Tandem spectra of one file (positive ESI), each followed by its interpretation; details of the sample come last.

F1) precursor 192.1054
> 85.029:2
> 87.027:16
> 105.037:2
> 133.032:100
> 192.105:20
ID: Ion formula C8H18NO2S+; adduct and structure open. It comes off at 2.0 min.
Peak assignments: 192.105 precursor | 133.032 C5H9O2S+ loss of C3H9N | 87.027 C4H7S+ loss of C4H11NO2
Possible structures for C8H18NO2S [M]+ (probability): [(1S)-1-carboxy-3-methylsulfanylpropyl]-trimethylazanium, CSCCC(C(=O)O)[N+](C)(C)C (30%) | none of these (70%)

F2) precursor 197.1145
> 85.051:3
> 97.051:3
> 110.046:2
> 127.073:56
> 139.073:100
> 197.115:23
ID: Ion C7H13N6O+, likely [M+H]+ of C7H12N6O; structure open. It comes off at 2.0 min.
Possible structures for C7H12N6O [M+H]+ (probability): CC(=O)CCNc1nc(N)nc(N)n1 (in silico) (19%) | 2-N-(prop-2-enoxymethyl)-1,3,5-triazine-2,4,6-triamine, C=CCOCNc1nc(N)nc(N)n1 (14%) | none of these (67%)

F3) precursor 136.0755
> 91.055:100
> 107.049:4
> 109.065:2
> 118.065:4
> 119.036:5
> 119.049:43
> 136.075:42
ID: Ion formula C8H10NO+; adduct and structure open. It comes off at 2.0 min.
Peak assignments: 136.075 precursor | 119.049 C8H7O+ loss of NH3 | 107.049 C7H7O+ loss of CH3N | 91.055 C7H7+ loss of CH3NO

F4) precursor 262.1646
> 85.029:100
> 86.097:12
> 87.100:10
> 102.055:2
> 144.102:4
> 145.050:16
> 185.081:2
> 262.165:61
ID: CAR 5:0;O, C12H23NO5, [M+H]+; acylcarnitine by its class-specific fragments. The places of the oxygens and of any double bond are not determined. It comes off at 2.1 min.
Peak assignments: 262.165 precursor | 145.050 C6H9O4+ loss of C6H15NO | 144.102 C7H14NO2+ loss of C5H10O3 | 86.097 C5H12N+ loss of C7H12O5 | 85.029 C4H5O2+ loss of C8H19NO3

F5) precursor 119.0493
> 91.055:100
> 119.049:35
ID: Ion formula C8H7O+; adduct and structure open. Possibly formed in the source. It comes off at 2.1 min.
Peak assignments: 119.049 precursor | 91.055 C7H7+ loss of CO

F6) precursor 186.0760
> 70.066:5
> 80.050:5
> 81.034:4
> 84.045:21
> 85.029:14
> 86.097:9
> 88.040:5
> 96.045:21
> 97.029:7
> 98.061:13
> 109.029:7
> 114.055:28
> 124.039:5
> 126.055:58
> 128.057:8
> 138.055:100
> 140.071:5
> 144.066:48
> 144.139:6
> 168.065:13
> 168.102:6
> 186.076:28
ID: Ion formula C8H12NO4+; adduct and structure open. It comes off at 2.1 min.
Peak assignments: 186.076 precursor | 168.065 C8H10NO3+ loss of H2O | 144.066 C6H10NO3+ loss of C2H2O | 140.071 C7H10NO2+ loss of CH2O2 | 138.055 C7H8NO2+ loss of CH4O2 | 126.055 C6H8NO2+ loss of C2H4O2 | 124.039 C6H6NO2+ loss of C2H6O2 | 114.055 C5H8NO2+ loss of C3H4O2 | 109.029 C6H5O2+ loss of C2H7NO2 | 98.061 C5H8NO+ loss of C3H4O3 | 97.029 C5H5O2+ loss of C3H7NO2 | 96.045 C5H6NO+ loss of C3H6O3 | 88.040 C3H6NO2+ loss of C5H6O2 | 86.097 C5H12N+ loss of C3O4 | 85.029 C4H5O2+ loss of C4H7NO2 | 84.045 C4H6NO+ loss of C4H6O3 | 81.034 C5H5O+ loss of C3H7NO3 | 80.050 C5H6N+ loss of C3H6O4 | 70.066 C4H8N+ loss of C4H4O4

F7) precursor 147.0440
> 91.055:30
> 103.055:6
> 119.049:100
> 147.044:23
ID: Ion formula C9H7O2+; adduct and structure open. It comes off at 2.1 min.
Peak assignments: 147.044 precursor | 119.049 C8H7O+ loss of CO | 103.055 C8H7+ loss of CO2 | 91.055 C7H7+ loss of C2O2

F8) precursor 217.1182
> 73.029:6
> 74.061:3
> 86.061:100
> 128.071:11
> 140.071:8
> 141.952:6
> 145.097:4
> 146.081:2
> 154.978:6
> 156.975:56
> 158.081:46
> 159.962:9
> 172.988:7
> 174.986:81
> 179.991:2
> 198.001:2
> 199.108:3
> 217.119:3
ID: Ion formula C9H17N2O4+; adduct and structure open. Likely class: Carboxylic acids and derivatives. It comes off at 2.2 min.
Peak assignments: 217.119 precursor | 158.081 C7H12NO3+ loss of C2H5NO | 145.097 C6H13N2O2+ loss of C3H4O2 | 140.071 C7H10NO2+ loss of C2H7NO2 | 128.071 C6H10NO2+ loss of C3H7NO2 | 86.061 C4H8NO+ loss of C5H9NO3 | 73.029 C3H5O2+ loss of C6H12N2O2

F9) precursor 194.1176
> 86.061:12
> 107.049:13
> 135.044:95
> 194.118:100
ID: Ion formula C11H16NO2+; adduct and structure open. It comes off at 2.2 min.
Peak assignments: 194.118 precursor | 135.044 C8H7O2+ loss of C3H9N | 107.049 C7H7O+ loss of C4H9NO | 86.061 C4H8NO+ loss of C7H8O
Possible structures for C11H16NO2 [M]+ (probability): (4-carboxyphenyl)methyl-trimethylazanium, C[N+](C)(C)Cc1ccc(C(=O)O)cc1 (30%) | none of these (70%)

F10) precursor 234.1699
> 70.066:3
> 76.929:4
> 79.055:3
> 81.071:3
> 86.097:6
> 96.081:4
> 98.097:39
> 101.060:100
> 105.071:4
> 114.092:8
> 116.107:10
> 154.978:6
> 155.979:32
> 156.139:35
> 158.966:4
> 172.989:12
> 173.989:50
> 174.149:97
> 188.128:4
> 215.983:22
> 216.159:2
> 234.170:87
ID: Ion C11H24NO4+, likely [M+H]+ of C11H23NO4; structure open. Likely class: Carboxylic acids and derivatives. It comes off at 2.2 min.
Peak assignments: 234.170 precursor | 174.149 C9H20NO2+ loss of C2H4O2 | 156.139 C9H18NO+ loss of C2H6O3 | 116.107 C6H14NO+ loss of C5H10O3 | 114.092 C6H12NO+ loss of C5H12O3 | 101.060 C5H9O2+ loss of C6H15NO2 | 98.097 C6H12N+ loss of C5H12O4 | 86.097 C5H12N+ loss of C6H12O4
Possible structures for C11H23NO4 [M+H]+ (probability): CC(=O)OC(C)CN(CC(C)O)CC(C)O (in silico) (16%) | none of these (84%)

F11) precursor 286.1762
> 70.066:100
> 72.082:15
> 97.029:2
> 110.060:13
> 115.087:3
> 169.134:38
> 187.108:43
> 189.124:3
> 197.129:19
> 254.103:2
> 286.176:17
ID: Ion C13H24N3O4+, likely [M+H]+ of C13H23N3O4; structure open. It comes off at 2.3 min.
Peak assignments: 286.176 precursor | 197.129 C10H17N2O2+ loss of C3H7NO2 | 187.108 C8H15N2O3+ loss of C5H9NO | 169.134 C9H17N2O+ loss of C4H7NO3 | 110.060 C6H8NO+ loss of C7H16N2O3 | 72.082 C4H10N+ | 70.066 C4H8N+
Possible structures for C13H23N3O4 [M+H]+ (probability): Val-Pro-Ala, CC(NC(=O)C1CCCN1C(=O)C(N)C(C)C)C(=O)O (46%) | none of these (54%)

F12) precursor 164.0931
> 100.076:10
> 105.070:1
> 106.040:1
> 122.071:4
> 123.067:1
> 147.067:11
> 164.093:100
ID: Ion C7H10N5+, likely [M+H]+ of C7H9N5; structure open. It comes off at 2.3 min.
Peak assignments: 164.093 precursor | 147.067 C7H7N4+ loss of NH3 | 123.067 C5H7N4+ loss of C2H3N | 122.071 C6H8N3+ loss of CH2N2 | 106.040 C5H4N3+ loss of C2H6N2
Possible structures for C7H9N5 [M+H]+ (probability): 2,9-dimethylpurin-6-amine, Cc1nc(N)c2ncn(C)c2n1 (8%) | 1,6-dimethylpyrazolo[3,4-d]pyrimidin-4-amine, Cc1nc(N)c2cnn(C)c2n1 (5%) | none of these (87%)

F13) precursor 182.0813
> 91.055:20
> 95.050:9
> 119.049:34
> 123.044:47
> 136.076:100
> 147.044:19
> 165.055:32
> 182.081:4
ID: Ion formula C9H12NO3+; adduct and structure open. Likely class: Carboxylic acids and derivatives. It comes off at 2.3 min.
Peak assignments: 182.081 precursor | 165.055 C9H9O3+ loss of NH3 | 147.044 C9H7O2+ loss of H2O + NH3 | 136.076 C8H10NO+ loss of CH2O2 | 123.044 C7H7O2+ loss of C2H5NO | 119.049 C8H7O+ loss of CH5NO2 | 95.050 C6H7O+ loss of C3H5NO2 | 91.055 C7H7+ loss of C2H5NO3

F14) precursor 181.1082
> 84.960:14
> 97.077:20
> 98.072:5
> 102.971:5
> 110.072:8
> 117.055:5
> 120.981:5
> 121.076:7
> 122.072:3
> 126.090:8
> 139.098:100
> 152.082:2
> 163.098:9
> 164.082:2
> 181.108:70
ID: Ion formula C8H13N4O+; adduct and structure open. It comes off at 2.3 min.
Peak assignments: 181.108 precursor | 163.098 C8H11N4+ loss of H2O | 139.098 C6H11N4+ loss of C2H2O | 121.076 C7H9N2+ loss of CH4N2O | 110.072 C5H8N3+ loss of C3H5NO | 98.072 C4H8N3+ loss of C4H5NO | 97.077 C5H9N2+ loss of C3H4N2O

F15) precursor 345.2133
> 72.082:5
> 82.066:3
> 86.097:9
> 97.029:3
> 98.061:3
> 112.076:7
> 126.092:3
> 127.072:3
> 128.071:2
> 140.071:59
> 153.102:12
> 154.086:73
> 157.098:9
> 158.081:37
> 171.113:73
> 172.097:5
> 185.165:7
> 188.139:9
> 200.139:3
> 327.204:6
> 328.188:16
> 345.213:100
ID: Ion C15H29N4O5+, likely [M+H]+ of C15H28N4O5; structure open. It comes off at 2.3 min.
Peak assignments: 345.213 precursor | 328.188 C15H26N3O5+ loss of NH3 | 327.204 C15H27N4O4+ loss of H2O | 200.139 C9H18N3O2+ loss of C6H11NO3 | 185.165 C10H21N2O+ loss of C5H8N2O4 | 172.097 C8H14NO3+ loss of C7H15N3O2 | 171.113 C8H15N2O2+ loss of C7H14N2O3 | 158.081 C7H12NO3+ loss of C8H17N3O2 | 157.098 C7H13N2O2+ loss of C8H16N2O3 | 154.086 C8H12NO2+ loss of C7H17N3O3 | 153.102 C8H13N2O+ loss of C7H16N2O4 | 140.071 C7H10NO2+ | 112.076 C6H10NO+ | 97.029 C5H5O2+ | 86.097 C5H12N+ | 82.066 C5H8N+ | 72.082 C4H10N+

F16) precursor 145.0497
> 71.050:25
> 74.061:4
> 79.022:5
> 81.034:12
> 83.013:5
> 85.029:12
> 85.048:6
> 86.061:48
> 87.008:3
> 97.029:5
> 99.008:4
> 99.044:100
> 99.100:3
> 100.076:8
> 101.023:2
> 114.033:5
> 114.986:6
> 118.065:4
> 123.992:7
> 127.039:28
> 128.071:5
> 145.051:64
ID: Ion formula C6H9O4+; adduct and structure open. It comes off at 2.3 min.
Peak assignments: 145.051 precursor | 127.039 C6H7O3+ loss of H2O | 99.044 C5H7O2+ loss of CH2O2 | 97.029 C5H5O2+ loss of CH4O2 | 85.029 C4H5O2+ loss of C2H4O2 | 83.013 C4H3O2+ loss of C2H6O2 | 81.034 C5H5O+ loss of CH2O2 + H2O | 71.050 C4H7O+ loss of C2H2O3

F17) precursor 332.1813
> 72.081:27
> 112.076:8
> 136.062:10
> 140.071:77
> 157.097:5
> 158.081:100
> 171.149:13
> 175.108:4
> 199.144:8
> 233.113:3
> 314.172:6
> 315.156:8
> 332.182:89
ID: Ion formula C14H26N3O6+; adduct and structure open. It comes off at 2.4 min.
Peak assignments: 332.182 precursor | 315.156 C14H23N2O6+ loss of NH3 | 314.172 C14H24N3O5+ loss of H2O | 199.144 C10H19N2O2+ loss of C4H7NO4 | 171.149 C9H19N2O+ loss of C5H7NO5 | 158.081 C7H12NO3+ loss of C7H14N2O3 | 157.097 C7H13N2O2+ loss of C7H13NO4 | 140.071 C7H10NO2+ loss of C7H16N2O4 | 136.062 C4H10NO4+ loss of C10H16N2O2 | 112.076 C6H10NO+ | 72.081 C4H10N+

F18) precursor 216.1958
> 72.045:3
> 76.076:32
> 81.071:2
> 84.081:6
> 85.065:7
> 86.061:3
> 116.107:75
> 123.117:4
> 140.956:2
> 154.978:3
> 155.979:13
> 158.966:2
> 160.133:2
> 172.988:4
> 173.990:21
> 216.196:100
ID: Ion C12H26NO2+, likely [M+H]+ of C12H25NO2; structure open. It comes off at 2.4 min.
Peak assignments: 216.196 precursor | 123.117 C9H15+ loss of C3H11NO2 | 116.107 C6H14NO+ loss of C6H12O | 85.065 C5H9O+ loss of C7H17NO | 84.081 C5H10N+ loss of C7H16O2 | 76.076 C3H10NO+ loss of C9H16O

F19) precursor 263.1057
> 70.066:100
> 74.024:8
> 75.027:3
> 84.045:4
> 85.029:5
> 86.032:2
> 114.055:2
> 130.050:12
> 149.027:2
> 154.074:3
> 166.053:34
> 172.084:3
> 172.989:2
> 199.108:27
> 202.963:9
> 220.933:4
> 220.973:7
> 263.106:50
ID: Ion C10H19N2O4S+, likely [M+H]+ of C10H18N2O4S; structure open. Likely class: Carboxylic acids and derivatives. It comes off at 2.4 min.
Peak assignments: 263.106 precursor | 199.108 C9H15N2O3+ loss of CH4OS | 166.053 C5H12NO3S+ loss of C5H7NO | 130.050 C5H8NO3+ loss of C5H11NOS | 85.029 C4H5O2+ loss of C6H14N2O2S | 84.045 C4H6NO+ loss of C6H13NO3S | 74.024 C2H4NO2+ loss of C8H15NO2S | 70.066 C4H8N+ loss of C6H11NO4S
Possible structures for C10H18N2O4S [M+H]+ (probability): CS(=O)CCC(NC(=O)C1CCCN1)C(=O)O (in silico) (21%) | none of these (79%)

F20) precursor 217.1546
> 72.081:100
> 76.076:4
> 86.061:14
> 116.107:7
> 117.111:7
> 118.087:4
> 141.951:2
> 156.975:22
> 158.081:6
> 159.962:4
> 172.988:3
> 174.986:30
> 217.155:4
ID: Ion C10H21N2O3+, likely [M+H]+ of C10H20N2O3; structure open. It comes off at 2.5 min.
Peak assignments: 217.155 precursor | 158.081 C7H12NO3+ loss of C3H9N | 116.107 C6H14NO+ loss of C4H7NO2 | 86.061 C4H8NO+ loss of C6H13NO2 | 76.076 C3H10NO+ loss of C7H11NO2 | 72.081 C4H10N+ loss of C6H11NO3

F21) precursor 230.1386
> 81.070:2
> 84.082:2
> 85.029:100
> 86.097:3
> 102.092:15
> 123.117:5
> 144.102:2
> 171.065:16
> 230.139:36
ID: [M+H]+ of CAR 4:1, C11H19NO4 (rule-based lipid annotation). It comes off at 2.5 min.
Peak assignments: 230.139 precursor | 171.065 C8H11O4+ loss of C3H9N | 123.117 C9H15+ loss of C2H5NO4 | 102.092 C5H12NO+ loss of C6H8O3 | 85.029 C4H5O2+ loss of C7H15NO2

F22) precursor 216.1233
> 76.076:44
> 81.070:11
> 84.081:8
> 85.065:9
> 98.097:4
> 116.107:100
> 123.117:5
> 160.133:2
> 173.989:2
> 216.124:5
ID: Ion formula C10H18NO4+; adduct and structure open. It comes off at 2.6 min.
Peak assignments: 216.124 precursor | 123.117 C9H15+ loss of CH3NO4 | 116.107 C6H14NO+ loss of C4H4O3 | 85.065 C5H9O+ loss of C5H9NO3 | 84.081 C5H10N+ loss of C5H8O4 | 81.070 C6H9+ loss of C4H9NO4 | 76.076 C3H10NO+ loss of C7H8O3

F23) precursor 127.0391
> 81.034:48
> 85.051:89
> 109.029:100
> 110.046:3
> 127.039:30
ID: Ion formula C6H7O3+; adduct and structure open. Likely class: Phenols. It comes off at 2.7 min.
Peak assignments: 127.039 precursor | 109.029 C6H5O2+ loss of H2O | 81.034 C5H5O+ loss of CH2O2

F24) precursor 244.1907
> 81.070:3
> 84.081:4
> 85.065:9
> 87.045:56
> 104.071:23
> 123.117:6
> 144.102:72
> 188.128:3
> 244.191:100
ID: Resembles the [M+H]+ spectrum of 4-Hydroxy-1-(2-hydroxyethyl)-2,2,6,6-tetramethylpiperidine (CC1(C)CC(O)CC(C)(C)N1CCO, m/z 202.1802); the precursor differs by +C2H2O. Likely C13H25NO3, observed as [M+H]+. The scaffold is a hypothesis. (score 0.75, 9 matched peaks). It comes off at 2.7 min.
Peak assignments: 244.191 precursor | 144.102 C7H14NO2+ loss of C6H12O | 123.117 C9H15+ loss of C4H11NO3 | 104.071 C4H10NO2+ loss of C9H16O | 87.045 C4H7O2+ loss of C9H19NO | 85.065 C5H9O+ loss of C8H17NO2 | 84.081 C5H10N+ loss of C8H16O3 | 81.070 C6H9+ loss of C7H17NO3

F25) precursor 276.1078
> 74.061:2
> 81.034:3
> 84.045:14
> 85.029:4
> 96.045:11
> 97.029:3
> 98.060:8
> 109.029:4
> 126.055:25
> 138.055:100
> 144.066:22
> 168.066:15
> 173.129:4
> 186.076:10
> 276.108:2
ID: Ion formula C11H18NO7+; adduct and structure open. Likely class: Organooxygen compounds. It comes off at 2.8 min.
Peak assignments: 276.108 precursor | 186.076 C8H12NO4+ loss of C3H6O3 | 168.066 C8H10NO3+ loss of C3H8O4 | 144.066 C6H10NO3+ loss of C5H8O4 | 138.055 C7H8NO2+ loss of C4H10O5 | 126.055 C6H8NO2+ loss of C5H10O5 | 109.029 C6H5O2+ loss of C5H13NO5 | 98.060 C5H8NO+ loss of C6H10O6 | 96.045 C5H6NO+ loss of C6H12O6 | 85.029 C4H5O2+ loss of C7H13NO5 | 84.045 C4H6NO+ loss of C7H12O6

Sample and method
Listed for the study as a whole: Fungi, Bacteria, Eukaryota
Preparation in this study: Sediment extracts analysed by UHPLC coupled to Q Exactive Orbitrap mass spectrometer.
Run details: method: UHPLC Q Exactive Orbitrap; material: ocean sediment
Project: Ocean Sediments
